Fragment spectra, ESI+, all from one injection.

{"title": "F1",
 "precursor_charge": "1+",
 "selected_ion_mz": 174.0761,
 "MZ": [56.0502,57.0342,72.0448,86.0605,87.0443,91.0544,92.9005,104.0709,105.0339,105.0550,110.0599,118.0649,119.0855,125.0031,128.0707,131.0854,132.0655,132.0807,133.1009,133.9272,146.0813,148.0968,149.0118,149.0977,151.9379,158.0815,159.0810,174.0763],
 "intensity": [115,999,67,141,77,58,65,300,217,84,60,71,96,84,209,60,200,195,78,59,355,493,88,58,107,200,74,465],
 "ann": ["C3H6N+","C3H5O+","C3H6NO+","C4H8NO+ loss of C3H4O3","C4H7O2+ loss of C3H5NO2","","","C4H10NO2+ loss of C3H2O2","","C4H9O3+ loss of C3H3NO","C6H8NO+ loss of CH2O2 + H2O","","","","C6H10NO2+ loss of CH2O2","","C5H10NO3+ loss of C2H2O","","","","C6H12NO3+ loss of CO","","","","","","","C7H12NO4+ (precursor)"]}
Annotation: Ion formula C7H12NO4+; adduct and structure open. Observed at 5.5 min.

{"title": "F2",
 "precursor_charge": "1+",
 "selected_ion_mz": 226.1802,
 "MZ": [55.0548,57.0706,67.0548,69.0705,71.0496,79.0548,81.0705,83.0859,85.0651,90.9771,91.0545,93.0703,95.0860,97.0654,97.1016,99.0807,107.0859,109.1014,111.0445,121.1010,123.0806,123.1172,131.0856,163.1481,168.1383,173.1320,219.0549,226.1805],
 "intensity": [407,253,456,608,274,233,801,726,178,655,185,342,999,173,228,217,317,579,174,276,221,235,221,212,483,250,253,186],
 "ann": ["C4H7+","C4H9+","C5H7+","C5H9+","C4H7O+","C6H7+","C6H9+","C6H11+","C5H9O+","","","C7H9+","C7H11+","C6H9O+","C7H13+","C6H11O+","C8H11+","C8H13+","","C9H13+","","C9H15+","","C12H19+ loss of CH5NO2","","","","C13H24NO2+ (precursor)"]}
Annotation: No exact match. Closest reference: FA 13:1;O2 ([M+H-H2O]+ 227.1642), shifted by -0.9840 (+HN -O). (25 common, 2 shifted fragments) That gives C13H24NO2+. The scaffold is a hypothesis. Observed at 5.5 min.

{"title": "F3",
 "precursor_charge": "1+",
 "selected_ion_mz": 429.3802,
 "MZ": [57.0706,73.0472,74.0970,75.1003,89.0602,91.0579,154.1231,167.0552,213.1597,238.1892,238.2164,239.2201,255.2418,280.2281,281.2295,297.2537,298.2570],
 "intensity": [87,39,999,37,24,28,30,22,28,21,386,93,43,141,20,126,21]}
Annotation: No annotation. Observed at 5.6 min.

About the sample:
Source given for the study: environmental samples
Instrument: Q Exactive HF
Preparation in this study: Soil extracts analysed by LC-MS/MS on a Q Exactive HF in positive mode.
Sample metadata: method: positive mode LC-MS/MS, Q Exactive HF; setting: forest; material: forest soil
Dataset: Tuebingen Forest Soil Meta-Metabolome
Keywords: Soil, Meta-Metabolome
